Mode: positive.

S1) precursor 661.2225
(81.0698,2) = C6H9+; (135.0801,2); (387.0463,1) = C20H12NaO7+; (402.1040,1); (429.0927,2) = C23H18NaO7+
(430.0989,1); (457.1984,2); (467.1813,2) = C28H28NaO5+ (C6H10O7 lost); (471.0955,2); (485.1932,8) = C28H30NaO6+ (C6H8O6 lost)
(486.1950,1); (489.1149,2) = C25H22NaO9+ (C9H16O3 lost); (495.1770,2) = C29H28NaO6+ (C5H10O6 lost); (513.1878,7); (541.1834,4)
(545.2137,5); (555.1984,2); (573.2077,17) = C31H34NaO9+ (C3H4O3 lost); (574.2103,3); (601.2027,4) = C32H34NaO10+ (C2H4O2 lost)
(633.2296,3) = C33H38NaO11+ (CO lost); (661.2232,100) = C34H38NaO12+ precursor
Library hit: CC(=O)OC1(C)C(=O)C2=COC3(C=C2C(=C2C(=O)C(C)(OC(C)=O)C(=O)C4=COC5(CCCC(C)O5)CC42)C1=O)CCCC(C)O3; C34H38O12; [M+Na]+. It comes off at 6.6 min.

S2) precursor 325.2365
(55.0544,7) = C4H7+; (62.0601,83); (67.0542,14) = C5H7+; (69.0698,8) = C5H9+; (79.0541,10) = C6H7+
(81.0333,15) = C5H5O+; (81.0697,25) = C6H9+; (83.0853,18) = C6H11+; (93.0697,8) = C7H9+; (95.0489,19) = C6H7O+
(95.0853,16) = C7H11+; (107.0853,10) = C8H11+; (109.0646,48) = C7H9O+; (137.0595,100) = C8H9O2+ (C11H24O2 lost); (147.1165,9) = C11H15+ (C8H18O4 lost)
(165.1270,62) = C11H17O+ (C8H16O3 lost); (275.1999,23) = C18H27O2+ (CH6O2 lost); (293.2101,7) = C18H29O3+ (CH4O lost); (307.2269,96) = C19H31O3+ (H2O lost); (307.2625,20)
(308.2296,10); (308.2661,7)
Likely formula C19H32O4 ([M+H]+, ion C19H33O4+). It comes off at 6.6 min.

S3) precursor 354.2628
(67.0542,35) = C5H7+; (69.0698,34) = C5H9+; (71.0854,39) = C5H11+; (81.0697,88) = C6H9+; (93.0697,43) = C7H9+
(95.0854,86) = C7H11+; (107.0853,55) = C8H11+; (109.1010,71) = C8H13+; (119.0853,35) = C9H11+; (121.1009,49)
(123.1165,36) = C9H15+; (133.1010,32); (135.1166,42) = C10H15+; (147.1165,33) = C11H15+; (159.1164,44) = C12H15+ (C8H21NO4 lost)
(182.1173,89) = C10H16NO2+ (C10H20O2 lost); (199.1477,39); (200.1278,100) = C10H18NO3+ (C10H18O lost); (224.1277,39) = C12H18NO3+ (C8H18O lost); (242.1381,55) = C12H20NO4+ (C8H16 lost)
(295.2415,42); (312.2526,85) = C18H34NO3+ (C2H2O lost)
Ion formula C20H36NO4+; adduct and structure open. It comes off at 6.6 min.

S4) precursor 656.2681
(259.0959,34) = C15H15O4+; (260.1031,15) = C15H16O4+•; (379.1164,24) = C22H19O6+; (389.1384,19) = C24H21O5+; (405.1322,19) = C24H21O6+
(407.1098,26); (423.1433,16) = C24H23O7+; (445.1580,23) = C19H27NO11+•; (449.1226,17) = C25H21O8+; (455.1842,16)
(473.1946,45) = C29H29O6+ (C5H13NO6 lost); (483.1781,19); (491.2052,45) = C29H31O7+ (C5H11NO5 lost); (501.1897,66); (502.1933,14)
(519.2004,96) = C30H31O8+ (C4H11NO4 lost); (520.2043,17); (537.2109,44) = C30H33O9+ (C4H9NO3 lost); (551.2265,16) = C31H35O9+ (C3H7NO3 lost); (561.2106,33) = C32H33O9+ (C2H9NO3 lost)
(579.2209,100) = C32H35O10+ (C2H7NO2 lost); (580.2240,20)
Ion formula C34H42NO12+; adduct and structure open. It comes off at 6.6 min.

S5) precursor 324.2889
(55.0545,3); (62.0602,100) = C2H8NO+; (67.0542,11) = C5H7+; (69.0698,7) = C5H9+; (81.0698,17) = C6H9+
(83.0853,7) = C6H11+; (93.0697,4); (95.0489,4); (95.0854,13) = C7H11+; (107.0854,4)
(109.0646,11) = C7H9O+; (109.1009,6) = C8H13+; (137.0595,22) = C8H9O2+ (C12H29N lost); (147.1165,4); (165.1271,13) = C11H17O+ (C9H21NO lost)
(275.2001,5); (281.1642,6); (296.1876,4); (307.2267,23); (307.2632,34) = C20H35O2+ (NH3 lost)
(308.2658,4); (324.2891,28) = C20H38NO2+ precursor
Lipid: NAE 18:2 (C20H37NO2, [M+H]+). It comes off at 6.6 min.

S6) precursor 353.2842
(81.0697,19) = C6H9+; (93.0697,10) = C7H9+; (95.0853,20) = C7H11+; (107.0853,14) = C8H11+; (109.1010,14) = C8H13+
(119.0853,8) = C9H11+; (121.1009,11); (123.1164,8) = C9H15+; (133.1009,8); (135.1166,12) = C10H15+
(145.1009,8) = C11H13+; (147.1165,8) = C11H15+; (149.1320,7) = C11H17+; (157.1008,7) = C12H13+ (C13H24O lost); (159.1165,12) = C12H15+ (C13H22O lost)
(163.1477,10) = C12H19+ (C13H18O lost); (199.1477,13) = C15H19+ (C10H18O lost); (201.1633,7) = C15H21+ (C10H16O lost); (217.1582,11) = C15H21O+ (C10H16 lost); (295.2411,18) = C22H31+ (C3H6O lost)
(335.2721,15) = C25H35+ (H2O lost); (353.2832,100) = C25H37O+ precursor
Tentative composition C25H37O+. Another ion of the same compound would help confirm this. It comes off at 6.6 min.

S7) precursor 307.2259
(55.0545,7) = C4H7+; (67.0542,8) = C5H7+; (79.0541,11) = C6H7+; (81.0334,18) = C5H5O+; (81.0697,17) = C6H9+
(83.0490,6) = C5H7O+; (83.0853,16) = C6H11+; (91.0540,5) = C7H7+; (93.0697,7) = C7H9+; (95.0489,22) = C6H7O+
(95.0854,7) = C7H11+; (105.0696,7) = C8H9+; (107.0853,9) = C8H11+; (109.0646,56) = C7H9O+ (C12H22O2 lost); (119.0853,5) = C9H11+ (C10H20O3 lost)
(137.0595,100) = C8H9O2+ (C11H22O lost); (147.1164,8) = C11H15+ (C8H16O3 lost); (165.1270,62) = C11H17O+ (C8H14O2 lost); (235.1114,6); (275.2000,18) = C18H27O2+ (CH4O lost)
(279.1009,8); (307.2261,56) = C19H31O3+ precursor
Ion formula C19H31O3+; adduct and structure open. It comes off at 6.6 min.

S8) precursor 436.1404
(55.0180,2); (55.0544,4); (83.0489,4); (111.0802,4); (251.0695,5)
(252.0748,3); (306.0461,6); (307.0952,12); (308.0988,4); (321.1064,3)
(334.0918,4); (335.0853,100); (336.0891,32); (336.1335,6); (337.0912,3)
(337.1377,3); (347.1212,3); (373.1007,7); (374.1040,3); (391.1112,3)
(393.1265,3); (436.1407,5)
Not annotated. It comes off at 6.6 min.

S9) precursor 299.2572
(55.0545,82) = C4H7+; (56.0623,23); (57.0701,26) = C4H9+; (67.0542,30) = C5H7+; (69.0698,90) = C5H9+
(81.0697,58) = C6H9+; (83.0489,23) = C5H7O+; (83.0853,86) = C6H11+; (95.0854,67) = C7H11+; (97.1010,100) = C7H13+
(101.0595,26) = C5H9O2+ (C13H26O lost); (109.1011,46) = C8H13+ (C10H22O3 lost); (111.1166,42) = C8H15+ (C10H20O3 lost); (121.1009,31); (123.1165,22) = C9H15+ (C9H20O3 lost)
(133.1010,22); (135.1166,28) = C10H15+ (C8H20O3 lost); (149.1322,25) = C11H17+ (C7H18O3 lost); (163.1478,22) = C12H19+ (C6H16O3 lost); (245.2260,37) = C18H29+ (3 H2O lost)
(263.2363,46) = C18H31O+ (2 H2O lost); (281.2468,30) = C18H33O2+ (H2O lost)
Ion formula C18H35O3+; adduct and structure open. It comes off at 6.6 min.

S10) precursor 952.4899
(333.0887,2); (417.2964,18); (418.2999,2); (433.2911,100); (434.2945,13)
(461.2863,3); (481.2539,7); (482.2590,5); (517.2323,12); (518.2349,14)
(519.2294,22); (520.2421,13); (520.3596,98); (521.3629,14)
No annotation. It comes off at 6.6 min.

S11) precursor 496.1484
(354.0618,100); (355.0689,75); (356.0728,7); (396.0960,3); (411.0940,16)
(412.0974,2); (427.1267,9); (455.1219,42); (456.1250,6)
Unassigned. It comes off at 6.6 min.

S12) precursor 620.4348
(57.0701,47) = C4H9+; (87.0439,17) = C4H7O2+; (89.0595,100) = C4H9O2+; (121.0645,19) = C8H9O+; (130.0860,4)
(131.0701,7) = C6H11O3+; (133.0857,69); (147.0801,11) = C10H11O+; (149.0959,5) = C10H13O+; (165.0907,16) = C10H13O2+
(175.0961,4) = C8H15O4+; (177.1119,25) = C8H17O4+; (191.1062,4) = C12H15O2+; (209.1171,6) = C12H17O3+; (221.1378,5) = C10H21O5+
(233.1895,26) = C16H25O+; (277.2155,37) = C18H29O2+; (321.2415,8) = C20H33O3+; (491.2838,8) = C24H43O10+ (C8H19N lost); (500.3631,11)
(603.4089,20) = C32H59O10+ (NH3 lost); (620.4303,15) = C32H62NO10+ precursor
Level 3: related to the [M+NH4]+ ion of Nonoxynol-9, CCCCCCCCCc1ccc(OCCOCCOCCOCCOCCOCCOCCOCCOCCO)cc1, with -CH2 (-14.0157 Da). Formula C32H58O10, [M+NH4]+. Probably one CH2 fewer (demethylated form or lower homolog); the site is not known. Treat the relationship as a lead only. It comes off at 6.7 min.

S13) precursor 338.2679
(55.0545,7) = C4H7+; (67.0543,11) = C5H7+; (69.0698,12) = C5H9+; (79.0542,5) = C6H7+; (81.0697,18) = C6H9+
(83.0854,10) = C6H11+; (93.0697,7) = C7H9+; (95.0489,6) = C6H7O+; (95.0853,18) = C7H11+; (97.1010,5) = C7H13+
(107.0852,8) = C8H11+; (109.0646,17) = C7H9O+; (109.1009,9) = C8H13+; (121.1008,7); (135.1167,5) = C10H15+
(137.0595,42) = C8H9O2+; (165.1271,24) = C11H17O+ (C9H19NO2 lost); (240.9666,5); (275.2000,12) = C18H27O2+ (C2H9NO lost); (293.2104,100) = C18H29O3+ (C2H7N lost)
(294.2136,12); (309.1019,10)
Ion formula C20H36NO3+; adduct and structure open. It comes off at 6.7 min.

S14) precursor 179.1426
(55.0544,9) = C4H7+ (C8H12O lost); (56.9649,12); (67.0542,35) = C5H7+ (C7H12O lost); (79.0541,28) = C6H7+ (C6H12O lost); (81.0697,46) = C6H9+ (C6H10O lost)
(83.0489,17) = C5H7O+ (C7H12 lost); (83.0853,13) = C6H11+ (C6H8O lost); (91.0540,25) = C7H7+ (C5H12O lost); (93.0697,22) = C7H9+ (C5H10O lost); (95.0853,41) = C7H11+ (C5H8O lost)
(97.0646,22) = C6H9O+ (C6H10 lost); (105.0696,15) = C8H9+ (C4H10O lost); (107.0853,7) = C8H11+ (C4H8O lost); (109.1009,9) = C8H13+ (C4H6O lost); (113.0958,9) = C7H13O+ (C5H6 lost)
(119.0489,12); (119.0853,24) = C9H11+ (C3H8O lost); (120.0442,15); (133.1009,22); (135.1165,7) = C10H15+ (C2H4O lost)
(161.1320,24) = C12H17+ (H2O lost); (179.1424,100) = C12H19O+ precursor
Ion formula C12H19O+; adduct and structure open. It comes off at 6.7 min.

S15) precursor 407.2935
(69.0698,20) = C5H9+; (71.0491,100) = C4H7O+; (71.0854,9) = C5H11+; (81.0697,19) = C6H9+; (83.0854,11) = C6H11+
(95.0854,16) = C7H11+; (107.0853,19) = C8H11+; (109.1010,10) = C8H13+; (121.1010,11); (123.1165,16) = C9H15+
(154.0496,16); (173.0957,24) = C12H13O+; (199.1112,9) = C14H15O+; (210.1122,12); (213.1267,9) = C15H17O+ (C13H22O lost)
(265.1579,10) = C19H21O+ (C9H18O lost); (267.1739,21) = C19H23O+ (C9H16O lost); (319.2049,8) = C23H27O+ (C5H12O lost); (366.1377,12); (371.2953,9)
(389.2827,16) = C28H37O+ (H2O lost); (407.2936,99) = C28H39O2+ precursor
Precursor ion composition C28H39O2+; no structure assigned. It comes off at 6.7 min.

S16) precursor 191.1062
(57.0337,2); (95.0490,1); (107.0489,8) = C7H7O+ (C5H8O lost); (107.0853,1); (119.0853,1)
(121.1010,1); (128.0189,2); (131.0849,1); (135.0801,50) = C9H11O+ (C3H4O lost); (136.0835,3)
(145.0646,1); (145.1009,2); (147.0800,3) = C10H11O+ (C2H4O lost); (149.0960,1); (150.0544,1)
(151.0382,1); (161.0958,1); (167.9766,1); (168.0243,1); (173.0957,2)
(174.0546,16); (191.1060,100) = C12H15O2+ precursor
Ion formula C12H15O2+; adduct and structure open. It comes off at 6.7 min.

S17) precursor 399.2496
(55.0545,25) = C4H7+; (57.0701,57) = C4H9+ (piece *CCCC); (81.0698,6) = C6H9+; (83.0854,28) = C6H11+; (95.0854,6) = C7H11+
(98.9840,12) = H4O4P+; (101.0959,44) = C6H13O+ (piece *CCOCCCC); (105.0696,7) = C8H9+; (107.0854,7) = C8H11+; (119.0853,11) = C9H11+
(124.9996,6) = C2H6O4P+; (142.1223,5); (143.0102,17) = C2H8O5P+; (145.1007,8) = C11H13+; (159.1165,6) = C12H15+
(188.0548,6); (196.0965,10); (199.0726,100) = C6H16O5P+; (201.1634,25) = C15H21+ (C3H19O7P lost); (299.1610,46) = C12H28O6P+ (piece *OP(=O)(OCCOCCCC)OCCOCCCC)
(382.2372,6); (399.2485,21) = C18H40O7P+ precursor
Best structure, with high confidence: Tri(butoxyethyl)phosphate, CCCCOCCOP(=O)(OCCOCCCC)OCCOCCCC (C18H39O7P, [M+H]+). It comes off at 6.7 min.
Chance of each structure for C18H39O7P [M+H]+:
  0.93 Tri(butoxyethyl)phosphate, CCCCOCCOP(=O)(OCCOCCCC)OCCOCCCC
  0.07 other

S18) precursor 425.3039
(71.0491,100) = C4H7O+; (81.0697,10) = C6H9+; (93.0697,4) = C7H9+; (95.0854,5) = C7H11+; (107.0853,8) = C8H11+
(123.1166,11) = C9H15+; (173.0958,5) = C12H13O+; (183.1167,4); (187.1115,6) = C13H15O+; (209.1320,11) = C16H17+
(223.1477,8) = C17H19+; (227.1426,8) = C16H19O+ (C12H22O2 lost); (243.1375,11) = C16H19O2+ (C12H22O lost); (244.1451,12) = C16H20O2+•; (245.1530,16) = C16H21O2+ (C12H20O lost)
(249.1632,5) = C19H21+ (C9H20O3 lost); (257.1530,4); (267.1738,33) = C19H23O+ (C9H18O2 lost); (268.1771,4); (285.1843,21) = C19H25O2+ (C9H16O lost)
(407.2933,6) = C28H39O2+ (H2O lost); (425.3044,77) = C28H41O3+ precursor
Ion formula C28H41O3+; adduct and structure open. It comes off at 6.8 min.

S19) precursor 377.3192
(57.0701,4) = C4H9+; (69.0698,23) = C5H9+; (81.0697,4) = C6H9+; (83.0853,7) = C6H11+; (93.0697,4) = C7H9+
(95.0853,4) = C7H11+; (97.1010,2) = C7H13+; (107.0853,5) = C8H11+; (109.1010,3) = C8H13+; (121.1009,3)
(135.1166,3) = C10H15+; (149.1322,6) = C11H17+; (157.1008,48) = C12H13+; (158.1041,4); (159.1164,38) = C12H15+
(160.1198,3); (171.1164,10) = C13H15+; (183.1165,2) = C14H15+ (C14H26 lost); (197.1320,4) = C15H17+ (C13H24 lost); (251.1788,3) = C19H23+ (C9H18 lost)
(253.1945,5) = C19H25+ (C9H16 lost); (377.3191,100) = C28H41+ precursor
Ion formula C28H41+; adduct and structure open. It comes off at 6.8 min.
Chance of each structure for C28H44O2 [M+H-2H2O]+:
  0.06 CC1=C(C=CC2=CCCC3(C)C2CCC3C(C)C=CC(C)C(C)C)CC(O)CC1O
  0.05 CC(C)C(C)C=CC(C)C1CCC2C3=C(CCC21C)C1(C)CCC(O)CC1(O)C=C3 (in silico)
  0.89 other

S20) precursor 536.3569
(75.0440,9) = C3H7O2+; (101.0595,3); (117.0908,7) = C6H13O2+; (135.0802,74) = C9H11O+; (136.0836,4)
(153.0883,2); (173.0957,18) = C12H13O+; (175.1114,3); (191.1062,4) = C12H15O2+; (209.1168,100) = C12H17O3+
(210.1202,7); (235.1324,2); (251.1637,65) = C15H23O3+; (252.1672,5); (253.1429,4)
(309.2052,14) = C18H29O4+; (449.2864,22); (450.2899,3); (462.3179,6); (495.2632,5)
(536.3585,10) = C30H50NO7+ precursor
Likely formula C30H46O7 ([M+NH4]+, ion C30H50NO7+). It comes off at 6.8 min.

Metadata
Organism: Alternaria
Mass spectrometer: Q Exactive
Study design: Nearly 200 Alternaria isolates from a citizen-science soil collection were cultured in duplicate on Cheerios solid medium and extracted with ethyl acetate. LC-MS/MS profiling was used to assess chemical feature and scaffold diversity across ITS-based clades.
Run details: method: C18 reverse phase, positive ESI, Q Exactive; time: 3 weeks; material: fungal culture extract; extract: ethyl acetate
Dataset: Chemical and Genetic Fungal Diversity
Tags: LCMS, ALTERNARIA
